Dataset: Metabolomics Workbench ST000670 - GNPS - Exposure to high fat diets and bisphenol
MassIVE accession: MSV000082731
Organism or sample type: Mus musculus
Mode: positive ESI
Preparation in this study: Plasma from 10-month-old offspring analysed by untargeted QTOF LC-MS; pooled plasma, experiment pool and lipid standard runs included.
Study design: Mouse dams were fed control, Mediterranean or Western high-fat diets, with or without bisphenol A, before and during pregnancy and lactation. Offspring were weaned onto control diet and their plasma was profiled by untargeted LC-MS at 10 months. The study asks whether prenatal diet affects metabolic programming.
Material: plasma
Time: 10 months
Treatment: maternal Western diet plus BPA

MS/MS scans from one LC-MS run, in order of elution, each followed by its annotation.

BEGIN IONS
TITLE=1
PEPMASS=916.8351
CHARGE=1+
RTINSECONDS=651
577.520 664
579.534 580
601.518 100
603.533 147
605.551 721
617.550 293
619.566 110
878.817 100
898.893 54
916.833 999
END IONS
triacylglycerol; TG 55:3; C58H106O6; [M+NH4]+. Sum composition; the individual chains are not resolved.
Annotated peaks: 577.520 = C37H69O4+ | 579.534 = C37H71O4+ | 601.518 = C39H69O4+ | 603.533 = C39H71O4+ | 605.551 = C39H73O4+ | 617.550 = C40H73O4+ | 619.566 = C40H75O4+ | 878.817 = C55H108NO6+ (loss of C3H2) | 916.833 = C58H110NO6+ precursor

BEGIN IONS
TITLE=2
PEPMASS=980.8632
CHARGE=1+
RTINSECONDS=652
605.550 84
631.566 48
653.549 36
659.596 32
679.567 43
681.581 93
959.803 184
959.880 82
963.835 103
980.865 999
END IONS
Level 3: TG 60:6 | C63H110O6 | [M+NH4]+.
Annotated peaks: 605.550 = C39H73O4+ | 631.566 = C41H75O4+ | 653.549 = C43H73O4+ | 659.596 = C43H79O4+ | 679.567 = C45H75O4+ | 681.581 = C45H77O4+ | 963.835 = C63H111O6+ (loss of NH3) | 980.865 = C63H114NO6+ precursor

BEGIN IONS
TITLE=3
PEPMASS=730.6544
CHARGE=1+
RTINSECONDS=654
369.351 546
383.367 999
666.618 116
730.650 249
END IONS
Lipid: CE 23:5 (C50H80O2, [M+NH4]+).
Annotated peaks: 369.351 = C27H45+ | 383.367 = C28H47+ | 666.618 = C45H80NO2+ (loss of C5H4) | 730.650 = C50H84NO2+ precursor

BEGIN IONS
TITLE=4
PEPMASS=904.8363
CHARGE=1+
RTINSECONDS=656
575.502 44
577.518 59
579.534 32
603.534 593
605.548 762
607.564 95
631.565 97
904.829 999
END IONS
[M+NH4]+ of TG 54:2, C57H106O6 (rule-based lipid annotation).
Annotated peaks: 575.502 = C37H67O4+ | 577.518 = C37H69O4+ | 579.534 = C37H71O4+ | 603.534 = C39H71O4+ | 605.548 = C39H73O4+ | 607.564 = C39H75O4+ | 631.565 = C41H75O4+ | 904.829 = C57H110NO6+ precursor

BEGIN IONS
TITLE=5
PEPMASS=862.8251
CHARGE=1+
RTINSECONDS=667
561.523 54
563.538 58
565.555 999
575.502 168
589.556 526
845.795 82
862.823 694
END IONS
Level 3: C55H104O5 | [M+NH4]+ | TG O-52:2 or isomer.
Annotated peaks: 561.523 = C37H69O3+ | 565.555 = C37H73O3+ | 589.556 = C39H73O3+ | 862.823 = C55H108NO5+ precursor

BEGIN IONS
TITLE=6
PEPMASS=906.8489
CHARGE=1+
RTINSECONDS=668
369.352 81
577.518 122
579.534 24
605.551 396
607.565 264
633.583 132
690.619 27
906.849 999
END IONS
[M+NH4]+ of TG 54:1, C57H108O6 (rule-based lipid annotation).
Annotated peaks: 369.352 = C27H45+ | 577.518 = C37H69O4+ | 579.534 = C37H71O4+ | 605.551 = C39H73O4+ | 607.565 = C39H75O4+ | 633.583 = C41H77O4+ | 906.849 = C57H112NO6+ precursor

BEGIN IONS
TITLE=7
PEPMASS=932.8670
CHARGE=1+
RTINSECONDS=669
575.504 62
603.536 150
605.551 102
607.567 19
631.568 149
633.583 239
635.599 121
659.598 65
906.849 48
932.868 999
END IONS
Ion formula C59H114NO6+; adduct and structure open. Likely class: Glycerolipids. (p = 1.00).
Annotated peaks: 575.504 = C37H67O4+ | 603.536 = C39H71O4+ | 605.551 = C39H73O4+ | 607.567 = C39H75O4+ | 631.568 = C41H75O4+ | 633.583 = C41H77O4+ | 635.599 = C41H79O4+ | 659.598 = C43H79O4+ | 906.849 = C57H112NO6+ (loss of C2H2) | 932.868 = C59H114NO6+ precursor

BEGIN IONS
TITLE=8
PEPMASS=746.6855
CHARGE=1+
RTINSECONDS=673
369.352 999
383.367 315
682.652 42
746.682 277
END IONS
Fragments are those of a cholesteryl ester. Mass fits CE 24:4, C51H84O2, as [M+NH4]+.
Annotated peaks: 369.352 = C27H45+ | 383.367 = C28H47+ | 682.652 = C46H84NO2+ (loss of C5H4) | 746.682 = C51H88NO2+ precursor

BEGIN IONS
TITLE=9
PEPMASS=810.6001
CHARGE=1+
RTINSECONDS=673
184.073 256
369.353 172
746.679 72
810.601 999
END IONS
Ion C46H85NO8P+, likely [M+H]+ of C46H84NO8P; structure open. (p = 0.95).
Annotated peaks: 184.073 = C5H15NO4P+ | 369.353 = C27H45+ | 810.601 = C46H85NO8P+ precursor

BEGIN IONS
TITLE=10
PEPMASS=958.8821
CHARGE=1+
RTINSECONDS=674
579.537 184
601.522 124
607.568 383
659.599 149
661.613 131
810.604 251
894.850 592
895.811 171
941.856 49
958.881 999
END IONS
Ion formula C61H116NO6+; adduct and structure open. (p = 0.97).
Annotated peaks: 579.537 = C37H71O4+ | 601.522 = C39H69O4+ | 607.568 = C39H75O4+ | 659.599 = C43H79O4+ | 661.613 = C43H81O4+ | 894.850 = C56H112NO6+ (loss of C5H4) | 895.811 = C59H107O5+ (loss of C2H9NO) | 941.856 = C61H113O6+ (loss of NH3) | 958.881 = C61H116NO6+ precursor

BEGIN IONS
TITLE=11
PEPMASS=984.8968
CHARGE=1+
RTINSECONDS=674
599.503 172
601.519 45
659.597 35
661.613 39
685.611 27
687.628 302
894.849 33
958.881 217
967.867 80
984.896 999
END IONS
Ion formula C63H118NO6+; adduct and structure open. (p = 0.99).
Annotated peaks: 599.503 = C39H67O4+ | 601.519 = C39H69O4+ | 659.597 = C43H79O4+ | 661.613 = C43H81O4+ | 685.611 = C45H81O4+ | 687.628 = C45H83O4+ | 958.881 = C61H116NO6+ (loss of C2H2) | 967.867 = C63H115O6+ (loss of NH3) | 984.896 = C63H118NO6+ precursor

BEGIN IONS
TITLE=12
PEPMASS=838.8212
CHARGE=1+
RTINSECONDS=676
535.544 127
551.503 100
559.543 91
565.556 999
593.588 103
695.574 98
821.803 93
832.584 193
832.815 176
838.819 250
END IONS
Tentative composition C53H108NO5+.
Annotated peaks: 535.544 = C36H71O2+ | 565.556 = C37H73O3+ | 593.588 = C39H77O3+ | 838.819 = C53H108NO5+ precursor

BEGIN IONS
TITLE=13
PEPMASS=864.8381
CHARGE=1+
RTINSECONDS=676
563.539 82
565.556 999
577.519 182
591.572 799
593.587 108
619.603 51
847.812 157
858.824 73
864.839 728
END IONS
Tentative composition C55H110NO5+.
Annotated peaks: 563.539 = C37H71O3+ | 565.556 = C37H73O3+ | 591.572 = C39H75O3+ | 593.587 = C39H77O3+ | 619.603 = C41H79O3+ | 847.812 = C55H107O5+ (loss of NH3) | 864.839 = C55H110NO5+ precursor

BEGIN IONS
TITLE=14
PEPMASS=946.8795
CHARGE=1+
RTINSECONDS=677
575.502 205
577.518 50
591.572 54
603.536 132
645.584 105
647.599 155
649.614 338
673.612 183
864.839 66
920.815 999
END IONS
[M+NH4]+ of TG 57:2, C60H112O6 (rule-based lipid annotation).
Annotated peaks: 575.502 = C37H67O4+ | 577.518 = C37H69O4+ | 591.572 = C39H75O3+ | 603.536 = C39H71O4+ | 645.584 = C42H77O4+ | 647.599 = C42H79O4+ | 649.614 = C42H81O4+ | 673.612 = C44H81O4+ | 864.839 = C55H110NO5+ (loss of C5H6O)

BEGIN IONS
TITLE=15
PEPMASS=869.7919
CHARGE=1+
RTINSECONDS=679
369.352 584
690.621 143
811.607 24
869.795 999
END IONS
Tentative composition C55H106NaO5+.

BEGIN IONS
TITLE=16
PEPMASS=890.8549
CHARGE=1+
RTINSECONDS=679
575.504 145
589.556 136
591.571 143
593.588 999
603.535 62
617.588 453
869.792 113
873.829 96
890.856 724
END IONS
Tentative composition C57H112NO5+.
Annotated peaks: 589.556 = C39H73O3+ | 591.571 = C39H75O3+ | 593.588 = C39H77O3+ | 617.588 = C41H77O3+ | 873.829 = C57H109O5+ (loss of NH3) | 890.856 = C57H112NO5+ precursor

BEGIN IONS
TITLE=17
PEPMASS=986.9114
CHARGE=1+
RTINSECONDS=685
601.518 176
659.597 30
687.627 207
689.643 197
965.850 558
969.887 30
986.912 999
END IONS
Lipid: TG 60:3 (C63H116O6, [M+NH4]+).
Annotated peaks: 601.518 = C39H69O4+ | 659.597 = C43H79O4+ | 687.627 = C45H83O4+ | 689.643 = C45H85O4+ | 969.887 = C63H117O6+ (loss of NH3) | 986.912 = C63H120NO6+ precursor

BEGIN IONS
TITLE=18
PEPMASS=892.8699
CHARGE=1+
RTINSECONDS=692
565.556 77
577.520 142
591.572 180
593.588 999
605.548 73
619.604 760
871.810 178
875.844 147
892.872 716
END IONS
Tentative composition C57H114NO5+.
Annotated peaks: 565.556 = C37H73O3+ | 591.572 = C39H75O3+ | 593.588 = C39H77O3+ | 619.604 = C41H79O3+ | 875.844 = C57H111O5+ (loss of NH3) | 892.872 = C57H114NO5+ precursor

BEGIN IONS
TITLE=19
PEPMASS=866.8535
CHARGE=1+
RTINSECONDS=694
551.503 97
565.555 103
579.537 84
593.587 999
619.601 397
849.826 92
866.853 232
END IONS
Tentative composition C55H112NO5+.
Annotated peaks: 565.555 = C37H73O3+ | 593.587 = C39H77O3+ | 849.826 = C55H109O5+ (loss of NH3) | 866.853 = C55H112NO5+ precursor

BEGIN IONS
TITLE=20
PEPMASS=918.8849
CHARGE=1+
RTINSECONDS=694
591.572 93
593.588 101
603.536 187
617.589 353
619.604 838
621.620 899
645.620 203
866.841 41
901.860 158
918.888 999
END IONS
Tentative composition C59H116NO5+.
Annotated peaks: 591.572 = C39H75O3+ | 593.588 = C39H77O3+ | 617.589 = C41H77O3+ | 619.604 = C41H79O3+ | 621.620 = C41H81O3+ | 645.620 = C43H81O3+ | 901.860 = C59H113O5+ (loss of NH3) | 918.888 = C59H116NO5+ precursor

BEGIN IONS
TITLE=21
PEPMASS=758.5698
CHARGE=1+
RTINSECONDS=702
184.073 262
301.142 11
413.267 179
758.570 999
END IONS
Fragments are those of a phosphatidylcholine. Mass fits PC 34:2, C42H80NO8P, as [M+H]+.
Annotated peaks: 184.073 = C5H15NO4P+ | 758.570 = C42H81NO8P+ precursor

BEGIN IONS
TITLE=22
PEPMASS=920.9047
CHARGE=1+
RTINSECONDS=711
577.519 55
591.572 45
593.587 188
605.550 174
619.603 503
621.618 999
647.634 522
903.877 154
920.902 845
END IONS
Tentative composition C59H118NO5+.
Annotated peaks: 591.572 = C39H75O3+ | 593.587 = C39H77O3+ | 619.603 = C41H79O3+ | 621.618 = C41H81O3+ | 647.634 = C43H83O3+ | 903.877 = C59H115O5+ (loss of NH3) | 920.902 = C59H118NO5+ precursor

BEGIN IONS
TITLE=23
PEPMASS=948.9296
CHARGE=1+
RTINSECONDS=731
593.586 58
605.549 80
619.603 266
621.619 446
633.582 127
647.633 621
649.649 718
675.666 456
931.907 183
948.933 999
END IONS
Tentative composition C61H122NO5+.
Annotated peaks: 593.586 = C39H77O3+ | 619.603 = C41H79O3+ | 621.619 = C41H81O3+ | 647.633 = C43H83O3+ | 649.649 = C43H85O3+ | 675.666 = C45H87O3+ | 931.907 = C61H119O5+ (loss of NH3) | 948.933 = C61H122NO5+ precursor
